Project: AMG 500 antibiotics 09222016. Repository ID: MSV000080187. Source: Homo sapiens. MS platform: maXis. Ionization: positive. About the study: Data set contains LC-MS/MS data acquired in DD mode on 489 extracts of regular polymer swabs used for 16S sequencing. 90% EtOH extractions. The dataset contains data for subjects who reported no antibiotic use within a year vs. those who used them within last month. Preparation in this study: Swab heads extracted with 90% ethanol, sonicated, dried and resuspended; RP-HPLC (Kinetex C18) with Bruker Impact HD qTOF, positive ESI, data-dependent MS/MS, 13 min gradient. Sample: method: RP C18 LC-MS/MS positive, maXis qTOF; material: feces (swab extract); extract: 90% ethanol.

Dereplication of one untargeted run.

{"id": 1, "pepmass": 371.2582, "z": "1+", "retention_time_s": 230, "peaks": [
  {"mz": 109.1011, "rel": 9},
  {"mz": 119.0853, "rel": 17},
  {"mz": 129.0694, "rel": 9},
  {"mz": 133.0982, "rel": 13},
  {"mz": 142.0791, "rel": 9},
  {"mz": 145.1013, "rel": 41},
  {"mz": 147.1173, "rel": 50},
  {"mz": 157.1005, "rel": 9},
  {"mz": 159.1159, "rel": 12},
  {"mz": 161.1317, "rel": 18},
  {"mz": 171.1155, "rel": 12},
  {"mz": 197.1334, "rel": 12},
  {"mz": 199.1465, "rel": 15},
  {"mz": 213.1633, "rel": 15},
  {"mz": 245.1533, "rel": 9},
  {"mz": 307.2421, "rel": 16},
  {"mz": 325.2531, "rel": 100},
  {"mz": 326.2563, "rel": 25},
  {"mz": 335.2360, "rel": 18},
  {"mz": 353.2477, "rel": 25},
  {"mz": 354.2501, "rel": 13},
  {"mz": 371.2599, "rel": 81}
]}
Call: The ion is C24H35O3+.

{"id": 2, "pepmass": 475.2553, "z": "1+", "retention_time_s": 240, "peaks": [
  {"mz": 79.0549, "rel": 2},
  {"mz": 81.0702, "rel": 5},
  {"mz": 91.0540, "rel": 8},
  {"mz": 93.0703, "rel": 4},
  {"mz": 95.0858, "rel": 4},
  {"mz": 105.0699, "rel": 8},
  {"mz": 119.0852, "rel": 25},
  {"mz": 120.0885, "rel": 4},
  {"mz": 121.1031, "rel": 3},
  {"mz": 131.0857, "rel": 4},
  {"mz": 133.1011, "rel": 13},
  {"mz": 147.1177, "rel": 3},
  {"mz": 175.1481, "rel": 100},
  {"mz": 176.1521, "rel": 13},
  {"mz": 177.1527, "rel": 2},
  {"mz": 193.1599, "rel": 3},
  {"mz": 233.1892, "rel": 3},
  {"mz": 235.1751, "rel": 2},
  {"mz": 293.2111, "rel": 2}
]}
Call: Assigned ions: 175.1481 C13H19+, 133.1011 C10H13+, 119.0852 C9H11+. Formula only (level 4): C23H38O10, [M+H]+.

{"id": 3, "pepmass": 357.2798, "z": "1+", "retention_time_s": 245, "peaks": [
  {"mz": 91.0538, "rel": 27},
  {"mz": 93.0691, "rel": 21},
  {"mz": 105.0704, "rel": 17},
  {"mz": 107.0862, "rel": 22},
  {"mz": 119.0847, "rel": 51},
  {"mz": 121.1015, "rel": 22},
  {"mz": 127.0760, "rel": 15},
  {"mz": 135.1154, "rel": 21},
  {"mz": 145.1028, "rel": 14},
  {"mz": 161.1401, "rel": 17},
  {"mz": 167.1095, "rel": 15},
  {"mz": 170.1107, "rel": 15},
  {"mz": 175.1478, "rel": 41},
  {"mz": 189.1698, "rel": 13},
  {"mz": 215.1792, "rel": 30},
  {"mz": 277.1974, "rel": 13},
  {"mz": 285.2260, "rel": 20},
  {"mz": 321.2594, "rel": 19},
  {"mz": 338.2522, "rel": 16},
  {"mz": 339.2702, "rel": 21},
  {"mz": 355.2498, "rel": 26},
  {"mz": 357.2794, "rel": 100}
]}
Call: The ion is C24H37O2+.

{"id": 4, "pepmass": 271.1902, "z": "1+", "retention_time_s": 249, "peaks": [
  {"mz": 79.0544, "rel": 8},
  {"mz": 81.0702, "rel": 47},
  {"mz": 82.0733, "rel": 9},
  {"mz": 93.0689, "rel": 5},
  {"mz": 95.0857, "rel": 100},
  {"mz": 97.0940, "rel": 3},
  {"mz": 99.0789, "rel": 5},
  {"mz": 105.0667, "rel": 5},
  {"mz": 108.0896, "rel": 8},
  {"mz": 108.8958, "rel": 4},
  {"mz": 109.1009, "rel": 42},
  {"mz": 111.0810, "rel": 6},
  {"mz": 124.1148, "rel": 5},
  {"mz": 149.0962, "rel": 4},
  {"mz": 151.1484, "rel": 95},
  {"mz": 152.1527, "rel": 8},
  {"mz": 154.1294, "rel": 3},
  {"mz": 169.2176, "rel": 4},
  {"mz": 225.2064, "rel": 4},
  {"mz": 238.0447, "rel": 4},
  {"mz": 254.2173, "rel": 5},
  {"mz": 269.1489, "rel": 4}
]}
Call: C15H27O4+; most likely C15H26O4 as [M+H]+. No structure assigned.
Candidates for C15H26O4 [M+H]+, with the chance of each: [(Z)-2-acetyloxyundec-5-enyl] acetate, CCCCCC=CCCC(COC(C)=O)OC(C)=O, p=0.08; CC(=O)OCCC1C(C)(C)CCCC1(C)OC(C)=O, p=0.04; CCCCCC=CCC(CCOC(C)=O)OC(C)=O (in silico), p=0.03; other, p=0.85

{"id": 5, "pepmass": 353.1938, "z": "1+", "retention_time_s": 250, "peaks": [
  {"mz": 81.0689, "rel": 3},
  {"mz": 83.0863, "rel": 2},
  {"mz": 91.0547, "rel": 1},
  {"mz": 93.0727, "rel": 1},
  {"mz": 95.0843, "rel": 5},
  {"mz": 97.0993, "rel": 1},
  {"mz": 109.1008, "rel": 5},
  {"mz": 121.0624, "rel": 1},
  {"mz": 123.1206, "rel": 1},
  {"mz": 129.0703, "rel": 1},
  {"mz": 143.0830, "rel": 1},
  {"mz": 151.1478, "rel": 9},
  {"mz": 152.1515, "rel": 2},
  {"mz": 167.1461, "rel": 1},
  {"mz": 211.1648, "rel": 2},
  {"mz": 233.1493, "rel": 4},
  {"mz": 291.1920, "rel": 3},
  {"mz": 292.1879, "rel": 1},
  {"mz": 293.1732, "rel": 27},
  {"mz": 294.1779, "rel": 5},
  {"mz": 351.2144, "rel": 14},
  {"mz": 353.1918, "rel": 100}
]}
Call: Fragment formulas: 291.1920 C16H28NaO3+, 151.1478 C11H19+, 109.1008 C8H13+. C17H30NaO6+; most likely C17H30O6 as [M+Na]+. No structure assigned.
Candidates for C17H30O6 [M+Na]+, with the chance of each: (3,7-diacetyloxy-2,8-dimethylnonan-5-yl) acetate, CC(=O)OC(CC(OC(C)=O)C(C)C)CC(OC(C)=O)C(C)C, p=0.11; 2,2-bis(acetyloxymethyl)nonyl acetate, CCCCCCCC(COC(C)=O)(COC(C)=O)COC(C)=O, p=0.11; other, p=0.78

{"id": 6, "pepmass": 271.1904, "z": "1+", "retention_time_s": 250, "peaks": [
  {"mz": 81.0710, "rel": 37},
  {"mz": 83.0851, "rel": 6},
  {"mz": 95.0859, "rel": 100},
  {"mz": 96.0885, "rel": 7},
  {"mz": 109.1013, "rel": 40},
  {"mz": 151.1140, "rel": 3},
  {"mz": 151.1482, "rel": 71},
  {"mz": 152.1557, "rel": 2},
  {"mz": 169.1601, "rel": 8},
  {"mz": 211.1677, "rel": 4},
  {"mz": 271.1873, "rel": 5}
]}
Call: Assigned ions: 151.1482 C11H19+, 95.0859 C7H11+. C15H27O4+; most likely C15H26O4 as [M+H]+. No structure assigned.
Candidates for C15H26O4 [M+H]+, with the chance of each: [(Z)-2-acetyloxyundec-5-enyl] acetate, CCCCCC=CCCC(COC(C)=O)OC(C)=O, p=0.08; CC(=O)OCCC1C(C)(C)CCCC1(C)OC(C)=O, p=0.04; CCCCCC=CCC(CCOC(C)=O)OC(C)=O (in silico), p=0.03; other, p=0.85

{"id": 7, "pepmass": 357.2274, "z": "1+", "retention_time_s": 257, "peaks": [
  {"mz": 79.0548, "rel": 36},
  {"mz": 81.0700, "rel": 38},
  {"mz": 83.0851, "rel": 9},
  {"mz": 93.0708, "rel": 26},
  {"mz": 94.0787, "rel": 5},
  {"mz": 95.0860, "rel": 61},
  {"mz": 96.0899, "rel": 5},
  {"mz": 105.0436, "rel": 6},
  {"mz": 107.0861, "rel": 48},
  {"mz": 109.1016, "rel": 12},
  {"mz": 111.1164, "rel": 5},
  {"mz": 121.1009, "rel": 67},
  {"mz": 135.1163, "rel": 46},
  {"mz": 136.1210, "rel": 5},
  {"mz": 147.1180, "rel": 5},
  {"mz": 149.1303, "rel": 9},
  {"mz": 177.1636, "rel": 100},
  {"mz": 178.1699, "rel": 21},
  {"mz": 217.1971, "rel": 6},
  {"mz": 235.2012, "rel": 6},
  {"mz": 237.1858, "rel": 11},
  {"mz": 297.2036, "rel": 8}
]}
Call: Main product ions: 177.1636 C13H21+, 135.1163 C10H15+, 121.1009 C9H13+, 107.0861 C8H11+, 95.0860 C7H11+, 81.0700 C6H9+. C19H33O6+; most likely C19H32O6 as [M+H]+. No structure assigned.

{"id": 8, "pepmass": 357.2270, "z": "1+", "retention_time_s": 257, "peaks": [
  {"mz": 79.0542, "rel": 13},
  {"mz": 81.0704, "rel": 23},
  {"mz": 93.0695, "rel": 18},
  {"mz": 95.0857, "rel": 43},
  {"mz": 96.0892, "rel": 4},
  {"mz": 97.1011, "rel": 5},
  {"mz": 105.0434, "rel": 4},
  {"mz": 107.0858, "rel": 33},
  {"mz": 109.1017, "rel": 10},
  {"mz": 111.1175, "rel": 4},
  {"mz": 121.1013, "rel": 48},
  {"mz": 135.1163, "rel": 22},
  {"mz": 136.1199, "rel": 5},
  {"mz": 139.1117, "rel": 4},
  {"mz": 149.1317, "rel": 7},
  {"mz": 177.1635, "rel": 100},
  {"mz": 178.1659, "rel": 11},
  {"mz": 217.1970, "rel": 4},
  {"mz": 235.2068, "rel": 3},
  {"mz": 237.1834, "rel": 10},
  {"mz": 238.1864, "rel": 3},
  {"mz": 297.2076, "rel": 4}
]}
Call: Fragments: 177.1635 C13H21+, 121.1013 C9H13+, 107.0858 C8H11+, 95.0857 C7H11+. C19H33O6+; most likely C19H32O6 as [M+H]+. No structure assigned.

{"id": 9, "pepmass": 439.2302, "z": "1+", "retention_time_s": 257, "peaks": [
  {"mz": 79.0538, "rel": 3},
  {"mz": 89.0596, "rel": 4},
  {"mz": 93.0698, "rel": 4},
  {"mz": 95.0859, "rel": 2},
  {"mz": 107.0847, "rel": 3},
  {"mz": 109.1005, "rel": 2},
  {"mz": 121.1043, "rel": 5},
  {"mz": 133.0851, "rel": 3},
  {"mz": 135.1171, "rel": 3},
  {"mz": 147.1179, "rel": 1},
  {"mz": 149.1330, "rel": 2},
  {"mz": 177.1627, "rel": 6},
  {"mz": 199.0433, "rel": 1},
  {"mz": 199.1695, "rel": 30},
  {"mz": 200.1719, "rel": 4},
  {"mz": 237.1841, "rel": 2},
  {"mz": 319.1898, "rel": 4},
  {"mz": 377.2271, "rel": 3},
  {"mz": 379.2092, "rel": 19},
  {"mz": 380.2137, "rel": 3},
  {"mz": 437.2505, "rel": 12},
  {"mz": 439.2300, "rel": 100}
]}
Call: C21H36NaO8+; most likely C21H36O8 as [M+Na]+. No structure assigned.
Candidates for C21H36O8 [M+Na]+, with the chance of each: [(2S,3S,4R)-2,3,4-triacetyloxytridecyl] acetate, CCCCCCCCCC(OC(C)=O)C(OC(C)=O)C(COC(C)=O)OC(C)=O, p=0.16; [7-acetyloxy-4,4-bis(3-acetyloxypropyl)heptyl] acetate, CC(=O)OCCCC(CCCOC(C)=O)(CCCOC(C)=O)CCCOC(C)=O, p=0.09; other, p=0.75

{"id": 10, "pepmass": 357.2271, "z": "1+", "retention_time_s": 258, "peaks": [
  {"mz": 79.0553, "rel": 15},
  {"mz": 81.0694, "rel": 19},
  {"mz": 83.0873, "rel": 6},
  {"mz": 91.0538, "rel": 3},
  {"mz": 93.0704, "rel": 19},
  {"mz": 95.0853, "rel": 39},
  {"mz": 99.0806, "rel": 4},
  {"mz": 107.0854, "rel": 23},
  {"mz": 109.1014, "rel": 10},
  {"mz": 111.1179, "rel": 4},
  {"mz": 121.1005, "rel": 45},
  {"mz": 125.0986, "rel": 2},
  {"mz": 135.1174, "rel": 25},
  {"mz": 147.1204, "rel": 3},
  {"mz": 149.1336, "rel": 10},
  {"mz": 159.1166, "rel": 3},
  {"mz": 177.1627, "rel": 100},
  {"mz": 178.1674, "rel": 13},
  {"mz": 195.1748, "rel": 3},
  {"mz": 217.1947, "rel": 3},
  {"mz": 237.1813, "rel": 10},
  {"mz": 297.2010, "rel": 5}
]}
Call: C19H33O6+; most likely C19H32O6 as [M+H]+. No structure assigned.

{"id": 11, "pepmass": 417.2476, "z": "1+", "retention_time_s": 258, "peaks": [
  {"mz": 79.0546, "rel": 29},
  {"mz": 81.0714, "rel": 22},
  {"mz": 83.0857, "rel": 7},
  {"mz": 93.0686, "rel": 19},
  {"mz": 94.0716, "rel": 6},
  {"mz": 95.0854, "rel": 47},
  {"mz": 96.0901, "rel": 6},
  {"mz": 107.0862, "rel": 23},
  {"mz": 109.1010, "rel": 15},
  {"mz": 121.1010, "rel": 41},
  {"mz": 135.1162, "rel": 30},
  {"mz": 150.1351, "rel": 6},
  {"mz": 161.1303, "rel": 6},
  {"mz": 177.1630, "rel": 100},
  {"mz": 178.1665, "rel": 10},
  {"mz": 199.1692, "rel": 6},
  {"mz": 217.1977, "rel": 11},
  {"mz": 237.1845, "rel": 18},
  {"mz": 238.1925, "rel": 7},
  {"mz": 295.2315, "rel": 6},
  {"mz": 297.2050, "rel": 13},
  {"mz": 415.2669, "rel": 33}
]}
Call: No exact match. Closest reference: Linarionoside B, CC1=C(CCC(C)OC2OC(CO)C(O)C(O)C2O)C(C)(C)CC(O)C1 ([M+H]+ 375.2377), shifted by +42.0106 (+C2H2O). 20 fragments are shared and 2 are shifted. That gives C21H36O8 ([M+H]+). The scaffold is a hypothesis.

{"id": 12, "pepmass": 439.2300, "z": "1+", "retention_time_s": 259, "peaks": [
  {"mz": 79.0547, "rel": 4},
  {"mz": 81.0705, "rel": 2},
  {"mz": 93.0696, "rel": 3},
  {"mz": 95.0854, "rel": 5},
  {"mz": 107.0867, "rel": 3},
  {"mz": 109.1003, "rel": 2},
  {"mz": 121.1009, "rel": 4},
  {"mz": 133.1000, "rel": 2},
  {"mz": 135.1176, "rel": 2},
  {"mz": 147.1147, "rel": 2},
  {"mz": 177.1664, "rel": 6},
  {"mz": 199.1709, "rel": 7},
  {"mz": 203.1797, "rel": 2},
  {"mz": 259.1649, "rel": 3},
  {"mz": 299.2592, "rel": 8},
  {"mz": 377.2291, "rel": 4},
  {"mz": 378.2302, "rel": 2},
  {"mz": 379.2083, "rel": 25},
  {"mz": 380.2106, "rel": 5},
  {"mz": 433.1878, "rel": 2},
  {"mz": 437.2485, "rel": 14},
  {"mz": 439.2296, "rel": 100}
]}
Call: Assigned ions: 379.2083 C19H32NaO6+, 299.2592 C18H35O3+, 95.0854 C7H11+, 79.0547 C6H7+. C21H36NaO8+; most likely C21H36O8 as [M+Na]+. No structure assigned.
